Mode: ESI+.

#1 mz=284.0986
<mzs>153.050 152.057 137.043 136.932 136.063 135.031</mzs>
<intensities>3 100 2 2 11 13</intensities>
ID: Likely formula C10H13N5O5 ([M+H]+, ion C10H14N5O5+). Likely class: Purine nucleosides. It comes off at 61 s.
Chance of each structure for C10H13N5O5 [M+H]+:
  Guanosine, Nc1nc2c(ncn2C2OC(CO)C(O)C2O)c(=O)[nH]1 (42%)
  none of these (58%)
Peaks:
  136.063 C7H8N2O+•
  152.057 C5H6N5O+

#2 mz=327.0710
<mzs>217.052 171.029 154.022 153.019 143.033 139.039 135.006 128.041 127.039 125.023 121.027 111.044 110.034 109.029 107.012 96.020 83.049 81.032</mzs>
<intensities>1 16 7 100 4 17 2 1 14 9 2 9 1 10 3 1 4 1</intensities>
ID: Likely formula C14H14O9 ([M+H]+, ion C14H15O9+). Likely class: Benzene and substituted derivatives. It comes off at 174 s.
Peaks:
  83.049 C5H7O+
  109.029 C6H5O2+
  111.044 C6H7O2+
  125.023 C6H5O3+
  127.039 C6H7O3+
  139.039 C7H7O3+
  143.033 C6H7O4+
  153.019 C7H5O4+
  171.029 C7H7O5+

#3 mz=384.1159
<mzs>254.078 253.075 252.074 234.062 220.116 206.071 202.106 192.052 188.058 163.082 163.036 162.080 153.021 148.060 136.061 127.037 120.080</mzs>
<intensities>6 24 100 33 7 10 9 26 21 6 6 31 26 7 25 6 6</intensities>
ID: [M+H]+ of S-N6-succinyladenosine (C14H17N5O8); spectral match. O=C(O)CC(Nc1ncnc2c1ncn2C1OC(CO)C(O)C1O)C(=O)O. Belongs to Nucleosides, nucleotides, and analogues > Purine nucleosides. It comes off at 183 s.
Peaks:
  148.060 C5H10NO4+
  188.058 C10H8N2O2+•
  192.052 C7H6N5O2+
  206.071 C13H8N3+
  252.074 C9H10N5O4+ (piece *n1cnc2c(NC(CC(=O)O)C(=O)O)ncnc21)

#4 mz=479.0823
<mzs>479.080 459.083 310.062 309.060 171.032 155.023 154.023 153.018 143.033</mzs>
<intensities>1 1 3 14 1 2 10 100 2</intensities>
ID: The ion is C21H19O13+. It comes off at 184 s.
Chance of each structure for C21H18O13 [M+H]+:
  O=C(OC1CC2(O)CC(OC2=O)C1OC(=O)c1cc(O)c(O)c(O)c1)c1cc(O)c(O)c(O)c1 (10%)
  3,5-Di-O-galloylshikimic acid, O=C(O)C1=CC(OC(=O)c2cc(O)c(O)c(O)c2)C(O)C(OC(=O)c2cc(O)c(O)c(O)c2)C1 (10%)
  O=C(O)C1=CC(O)C(OC(=O)c2cc(O)c(O)c(O)c2)C(OC(=O)c2cc(O)c(O)c(O)c2)C1 (9%)
  none of these (71%)
Peaks:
  153.018 C7H5O4+
  309.060 C14H13O8+
  479.080 precursor

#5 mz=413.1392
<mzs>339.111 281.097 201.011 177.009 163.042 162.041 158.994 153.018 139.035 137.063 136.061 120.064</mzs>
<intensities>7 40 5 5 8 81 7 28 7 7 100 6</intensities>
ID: Tentative: N6-Threonylcarbamoyladenosine (C15H20N6O8, [M+H]+), CC(O)C(NC(=O)Nc1ncnc2c1ncn2C1OC(CO)C(O)C1O)C(=O)O, or a close isomer. It comes off at 197 s.
Peaks:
  162.041 C6H4N5O+

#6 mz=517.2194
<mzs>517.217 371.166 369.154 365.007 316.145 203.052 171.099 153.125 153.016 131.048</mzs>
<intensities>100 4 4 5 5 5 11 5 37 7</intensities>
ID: No annotation. It comes off at 204 s.

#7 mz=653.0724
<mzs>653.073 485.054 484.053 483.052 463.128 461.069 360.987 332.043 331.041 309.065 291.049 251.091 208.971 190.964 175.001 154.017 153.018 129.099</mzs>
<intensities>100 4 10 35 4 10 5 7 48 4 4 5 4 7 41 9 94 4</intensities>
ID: Likely formula C28H22O17 ([M+Na]+, ion C28H22NaO17+). It comes off at 230 s.
Chance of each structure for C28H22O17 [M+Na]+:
  3,4,5-tri-O-Galloylshikimic acid, O=C(O)C1=CC(OC(=O)c2cc(O)c(O)c(O)c2)C(OC(=O)c2cc(O)c(O)c(O)c2)C(OC(=O)c2cc(O)c(O)c(O)c2)C1 (42%)
  none of these (58%)
Peaks:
  153.018 C7H5O4+
  175.001 C7H4NaO4+
  483.052 C21H16NaO12+
  653.073 precursor

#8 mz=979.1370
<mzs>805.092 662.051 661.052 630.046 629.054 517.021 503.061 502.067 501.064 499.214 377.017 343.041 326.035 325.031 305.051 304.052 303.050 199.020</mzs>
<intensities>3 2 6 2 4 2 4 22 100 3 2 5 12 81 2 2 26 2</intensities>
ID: The ion is C42H36NaO26+. It comes off at 235 s.
Peaks:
  303.050 C15H11O7+
  325.031 C15H10NaO7+
  501.064 C21H18NaO13+
  629.054 C29H18NaO15+

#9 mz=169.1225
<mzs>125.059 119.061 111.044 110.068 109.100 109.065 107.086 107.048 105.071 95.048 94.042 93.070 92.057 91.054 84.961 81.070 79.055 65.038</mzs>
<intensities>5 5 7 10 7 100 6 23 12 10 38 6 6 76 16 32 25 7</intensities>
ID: Likely formula C10H16O2 ([M+H]+, ion C10H17O2+). It comes off at 247 s.
Peaks:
  65.038 C5H5+
  79.055 C6H7+ loss of C4H10O2
  81.070 C6H9+ loss of C4H8O2
  91.054 C7H7+ loss of C3H10O2
  93.070 C7H9+ loss of C3H8O2
  94.042 C6H6O+•
  95.048 C6H7O+ loss of C4H10O
  107.048 C7H7O+ loss of C3H10O
  107.086 C8H11+ loss of C2H6O2
  109.065 C7H9O+ loss of C3H8O
  111.044 C6H7O2+ loss of C4H10

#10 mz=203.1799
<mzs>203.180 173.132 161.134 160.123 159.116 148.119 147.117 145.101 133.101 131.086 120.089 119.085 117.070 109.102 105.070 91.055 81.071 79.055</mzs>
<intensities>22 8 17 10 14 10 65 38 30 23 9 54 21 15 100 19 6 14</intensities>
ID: The ion is C15H23+. It comes off at 254 s.
Peaks:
  81.071 C6H9+
  91.055 C7H7+
  105.070 C8H9+ loss of C7H14
  117.070 C9H9+ loss of C6H14
  119.085 C9H11+ loss of C6H12
  131.086 C10H11+ loss of C5H12
  133.101 C10H13+ loss of C5H10
  145.101 C11H13+ loss of C4H10
  147.117 C11H15+ loss of C4H8
  159.116 C12H15+ loss of C3H8
  173.132 C13H17+ loss of C2H6
  203.180 precursor

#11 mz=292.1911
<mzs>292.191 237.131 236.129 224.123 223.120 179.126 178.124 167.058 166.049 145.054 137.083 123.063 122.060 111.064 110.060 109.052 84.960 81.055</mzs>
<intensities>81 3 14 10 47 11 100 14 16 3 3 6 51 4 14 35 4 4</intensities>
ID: Likely formula C17H25NO3 ([M+H]+, ion C17H26NO3+). Likely class: Carboxylic acids and derivatives. It comes off at 292 s.
Peaks:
  109.052 C6H7NO+•
  110.060 C6H8NO+
  122.060 C7H8NO+
  166.049 C8H8NO3+
  167.058 C8H9NO3+•
  178.124 C11H16NO+
  223.120 C12H17NO3+•
  236.129 C13H18NO3+ loss of C4H8
  292.191 precursor

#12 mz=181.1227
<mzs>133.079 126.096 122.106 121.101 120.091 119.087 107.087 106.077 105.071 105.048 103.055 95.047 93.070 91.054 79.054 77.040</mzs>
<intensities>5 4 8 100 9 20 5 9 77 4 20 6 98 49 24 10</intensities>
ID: The ion is C11H17O2+. It comes off at 302 s.
Peaks:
  79.054 C6H7+
  91.054 C7H7+ loss of C4H10O2
  93.070 C7H9+ loss of C4H8O2
  103.055 C8H7+ loss of C3H10O2
  105.071 C8H9+ loss of C3H8O2
  121.101 C9H13+ loss of C2H4O2

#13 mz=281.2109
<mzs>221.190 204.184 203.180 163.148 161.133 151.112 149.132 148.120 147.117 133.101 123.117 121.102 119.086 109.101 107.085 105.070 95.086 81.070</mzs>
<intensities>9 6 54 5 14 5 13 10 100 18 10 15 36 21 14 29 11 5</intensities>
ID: The ion is C17H29O3+. It comes off at 306 s.
Peaks:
  81.070 C6H9+
  95.086 C7H11+
  105.070 C8H9+
  107.085 C8H11+
  109.101 C8H13+
  119.086 C9H11+
  121.102 C9H13+
  123.117 C9H15+
  133.101 C10H13+
  147.117 C11H15+
  149.132 C11H17+
  151.112 C10H15O+
  161.133 C12H17+
  163.148 C12H19+
  203.180 C15H23+ loss of C2H6O3
  221.190 C15H25O+ loss of C2H4O2

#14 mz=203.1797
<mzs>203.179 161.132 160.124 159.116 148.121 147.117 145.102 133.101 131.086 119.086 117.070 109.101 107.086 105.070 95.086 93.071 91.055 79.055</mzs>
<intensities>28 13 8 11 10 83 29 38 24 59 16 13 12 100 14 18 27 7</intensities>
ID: The ion is C15H23+. It comes off at 321 s.
Peaks:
  79.055 C6H7+
  91.055 C7H7+
  93.071 C7H9+
  95.086 C7H11+
  105.070 C8H9+ loss of C7H14
  107.086 C8H11+ loss of C7H12
  109.101 C8H13+ loss of C7H10
  117.070 C9H9+ loss of C6H14
  119.086 C9H11+ loss of C6H12
  131.086 C10H11+ loss of C5H12
  133.101 C10H13+ loss of C5H10
  145.102 C11H13+ loss of C4H10
  147.117 C11H15+ loss of C4H8
  161.132 C12H17+ loss of C3H6
  203.179 precursor

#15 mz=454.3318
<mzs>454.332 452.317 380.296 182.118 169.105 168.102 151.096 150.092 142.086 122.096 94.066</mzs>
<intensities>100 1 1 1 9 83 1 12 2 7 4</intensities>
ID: Best ion formula, uncertain: C29H44NO3+. It comes off at 326 s.
Peaks:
  94.066 C6H8N+
  122.096 C8H12N+
  150.092 C9H12NO+
  168.102 C9H14NO2+
  454.332 precursor

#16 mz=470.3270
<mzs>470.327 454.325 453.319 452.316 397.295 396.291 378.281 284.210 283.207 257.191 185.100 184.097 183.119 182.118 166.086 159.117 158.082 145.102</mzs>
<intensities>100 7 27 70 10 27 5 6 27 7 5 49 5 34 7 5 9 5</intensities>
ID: The ion is C29H44NO4+. It comes off at 326 s.
Peaks:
  145.102 C11H13+
  158.082 C7H12NO3+
  159.117 C12H15+
  166.086 C9H12NO2+
  182.118 C10H16NO2+
  184.097 C9H14NO3+
  257.191 C18H25O+
  283.207 C20H27O+
  378.281 C26H36NO+ loss of C3H8O3
  396.291 C26H38NO2+ loss of C3H6O2
  452.316 C29H42NO3+ loss of H2O
  470.327 precursor

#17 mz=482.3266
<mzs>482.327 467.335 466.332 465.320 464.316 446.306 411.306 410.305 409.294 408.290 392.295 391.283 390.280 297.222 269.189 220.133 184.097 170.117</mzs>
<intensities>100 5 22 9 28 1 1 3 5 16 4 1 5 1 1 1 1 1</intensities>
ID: Best ion formula, uncertain: C30H44NO4+. It comes off at 328 s.
Peaks:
  390.280 C27H36NO+ loss of C3H8O3
  392.295 C27H38NO+ loss of C3H6O3
  408.290 C27H38NO2+ loss of C3H6O2
  410.305 C27H40NO2+ loss of C3H4O2
  464.316 C30H42NO3+ loss of H2O
  482.327 precursor

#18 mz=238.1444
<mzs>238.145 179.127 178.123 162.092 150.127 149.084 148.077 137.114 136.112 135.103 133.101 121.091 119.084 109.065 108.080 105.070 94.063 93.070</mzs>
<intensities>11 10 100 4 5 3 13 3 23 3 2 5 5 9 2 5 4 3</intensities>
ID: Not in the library, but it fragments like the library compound (CC(=O)N1CCc2ccccc2C1CC(=O)O) offset by +4.0313 = +H4. Likely C13H19NO3, observed as [M+H]+. The scaffold is a hypothesis. It comes off at 330 s.
Peaks:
  105.070 C8H9+
  133.101 C10H13+
  136.112 C9H14N+
  178.123 C11H16NO+ loss of C2H4O2
  238.145 precursor

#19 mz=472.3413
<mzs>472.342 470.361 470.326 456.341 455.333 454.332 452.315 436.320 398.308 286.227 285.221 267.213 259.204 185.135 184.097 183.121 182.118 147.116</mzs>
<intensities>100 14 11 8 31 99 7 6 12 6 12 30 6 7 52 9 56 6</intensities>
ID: The ion is C29H46NO4+. Likely class: Steroids and steroid derivatives. It comes off at 334 s.
Peaks:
  182.118 C10H16NO2+
  184.097 C9H14NO3+
  285.221 C20H29O+
  436.320 C29H42NO2+ loss of 2 H2O
  454.332 C29H44NO3+ loss of H2O
  472.342 precursor

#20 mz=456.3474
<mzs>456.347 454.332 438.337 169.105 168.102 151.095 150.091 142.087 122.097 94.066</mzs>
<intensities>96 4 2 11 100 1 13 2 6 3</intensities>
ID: Best ion formula, uncertain: C29H46NO3+. It comes off at 336 s.
Peaks:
  122.097 C8H12N+
  150.091 C9H12NO+
  168.102 C9H14NO2+
  456.347 precursor

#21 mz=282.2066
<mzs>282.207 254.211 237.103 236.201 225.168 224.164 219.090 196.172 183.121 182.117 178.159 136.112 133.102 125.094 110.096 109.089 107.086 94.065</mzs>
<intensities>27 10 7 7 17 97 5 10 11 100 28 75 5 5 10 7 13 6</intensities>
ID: Likely formula C16H27NO3 ([M+H]+, ion C16H28NO3+). It comes off at 354 s.
Peaks:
  94.065 C6H8N+
  107.086 C8H11+
  110.096 C7H12N+
  136.112 C9H14N+
  178.159 C12H20N+
  182.117 C10H16NO2+
  224.164 C13H22NO2+ loss of C3H6O
  236.201 C15H26NO+ loss of CH2O2
  254.211 C15H28NO2+ loss of CO
  282.207 precursor

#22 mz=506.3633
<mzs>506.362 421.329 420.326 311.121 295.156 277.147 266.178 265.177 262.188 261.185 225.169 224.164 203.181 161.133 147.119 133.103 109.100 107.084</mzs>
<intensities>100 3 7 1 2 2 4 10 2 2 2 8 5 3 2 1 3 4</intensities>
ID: Unknown. It comes off at 360 s.

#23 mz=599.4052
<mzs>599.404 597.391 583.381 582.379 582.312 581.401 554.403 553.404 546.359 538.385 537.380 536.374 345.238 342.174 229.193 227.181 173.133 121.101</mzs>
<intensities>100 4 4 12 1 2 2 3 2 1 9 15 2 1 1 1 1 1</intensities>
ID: The ion is C35H55N2O6+. It comes off at 378 s.
Peaks:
  121.101 C9H13+
  173.133 C13H17+
  345.238 C17H33N2O5+
  536.374 C34H50NO4+ loss of CH5NO2
  537.380 C34H51NO4+•
  546.359 C35H48NO4+ loss of 2 H2O + NH3
  582.379 C35H52NO6+ loss of NH3
  599.404 precursor

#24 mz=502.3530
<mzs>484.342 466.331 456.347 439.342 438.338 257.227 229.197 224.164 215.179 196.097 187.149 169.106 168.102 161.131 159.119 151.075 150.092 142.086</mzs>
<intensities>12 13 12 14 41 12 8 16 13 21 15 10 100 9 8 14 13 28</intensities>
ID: Likely formula C30H47NO5 ([M+H]+, ion C30H48NO5+). It comes off at 380 s.
Peaks:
  142.086 C7H12NO2+
  150.092 C9H12NO+
  151.075 C9H11O2+
  168.102 C9H14NO2+
  196.097 C10H14NO3+
  224.164 C13H22NO2+
  257.227 C19H29+
  438.338 C29H44NO2+ loss of CH2O2 + H2O
  456.347 C29H46NO3+ loss of CH2O2
  466.331 C30H44NO3+ loss of 2 H2O
  484.342 C30H46NO4+ loss of H2O

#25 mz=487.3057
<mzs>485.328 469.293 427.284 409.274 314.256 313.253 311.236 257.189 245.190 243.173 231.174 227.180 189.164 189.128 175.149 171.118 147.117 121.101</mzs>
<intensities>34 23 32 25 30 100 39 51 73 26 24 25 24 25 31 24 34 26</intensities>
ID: The ion is C29H43O6+. It comes off at 387 s.
Peaks:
  121.101 C9H13+
  147.117 C11H15+
  175.149 C13H19+
  189.128 C13H17O+
  189.164 C14H21+
  227.180 C17H23+
  231.174 C16H23O+
  245.190 C17H25O+
  257.189 C18H25O+
  311.236 C22H31O+
  313.253 C22H33O+
  409.274 C27H37O3+ loss of C2H6O3
  427.284 C27H39O4+ loss of C2H4O2
  469.293 C29H41O5+ loss of H2O

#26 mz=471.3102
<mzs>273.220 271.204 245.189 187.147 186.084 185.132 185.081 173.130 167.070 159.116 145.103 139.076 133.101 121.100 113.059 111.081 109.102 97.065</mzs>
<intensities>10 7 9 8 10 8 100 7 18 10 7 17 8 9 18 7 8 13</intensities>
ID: The ion is C29H43O5+. It comes off at 390 s.
Peaks:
  97.065 C6H9O+
  111.081 C7H11O+
  113.059 C6H9O2+
  121.100 C9H13+
  133.101 C10H13+
  139.076 C8H11O2+
  167.070 C9H11O3+
  185.081 C9H13O4+
  185.132 C14H17+
  273.220 C19H29O+

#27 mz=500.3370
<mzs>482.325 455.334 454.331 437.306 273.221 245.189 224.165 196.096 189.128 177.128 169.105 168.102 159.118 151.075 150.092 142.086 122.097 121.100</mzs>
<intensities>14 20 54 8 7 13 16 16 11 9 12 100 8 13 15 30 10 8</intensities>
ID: The ion is C30H46NO5+. It comes off at 394 s.
Peaks:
  122.097 C8H12N+
  142.086 C7H12NO2+
  150.092 C9H12NO+
  151.075 C9H11O2+
  159.118 C12H15+
  168.102 C9H14NO2+
  177.128 C12H17O+
  189.128 C13H17O+
  196.096 C10H14NO3+
  224.165 C13H22NO2+
  245.189 C17H25O+
  273.221 C19H29O+
  437.306 C29H41O3+ loss of CH5NO2
  454.331 C29H44NO3+ loss of CH2O2
  482.325 C30H44NO4+ loss of H2O

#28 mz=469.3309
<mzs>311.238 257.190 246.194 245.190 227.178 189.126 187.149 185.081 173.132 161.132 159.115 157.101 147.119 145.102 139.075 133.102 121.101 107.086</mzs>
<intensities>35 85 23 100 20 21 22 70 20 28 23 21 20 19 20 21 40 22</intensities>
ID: The ion is C30H45O4+. It comes off at 395 s.
Peaks:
  107.086 C8H11+
  121.101 C9H13+
  133.102 C10H13+
  139.075 C8H11O2+
  145.102 C11H13+
  157.101 C12H13+
  173.132 C13H17+
  185.081 C9H13O4+
  245.190 C17H25O+
  257.190 C18H25O+
  311.238 C22H31O+

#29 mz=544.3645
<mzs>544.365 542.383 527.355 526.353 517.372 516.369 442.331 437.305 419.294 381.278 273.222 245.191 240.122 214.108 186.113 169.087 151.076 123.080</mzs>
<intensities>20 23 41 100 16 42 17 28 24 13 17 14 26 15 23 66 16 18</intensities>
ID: The ion is C32H50NO6+. It comes off at 397 s.
Peaks:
  123.080 C8H11O+
  151.076 C9H11O2+
  169.087 C9H13O3+
  186.113 C9H16NO3+
  214.108 C10H16NO4+
  240.122 C12H18NO4+
  245.191 C17H25O+
  273.222 C19H29O+
  381.278 C26H37O2+
  419.294 C29H39O2+
  437.305 C29H41O3+
  442.331 C28H44NO3+
  516.369 C31H50NO5+ loss of CO
  526.353 C32H48NO5+ loss of H2O
  544.365 precursor

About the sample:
Study organism: Acinonyx jubatus
MS platform: maXis
Study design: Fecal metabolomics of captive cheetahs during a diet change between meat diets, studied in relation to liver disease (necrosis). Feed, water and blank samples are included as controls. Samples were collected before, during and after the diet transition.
Preparation in this study: Dried feces extracted with methanol-water (1:1); sulfadimethoxine internal standard; C18 reverse-phase UHPLC with Bruker maXis Impact HD, positive ESI, data-dependent MS/MS.
This injection: method: C18 positive ESI maXis
Dataset: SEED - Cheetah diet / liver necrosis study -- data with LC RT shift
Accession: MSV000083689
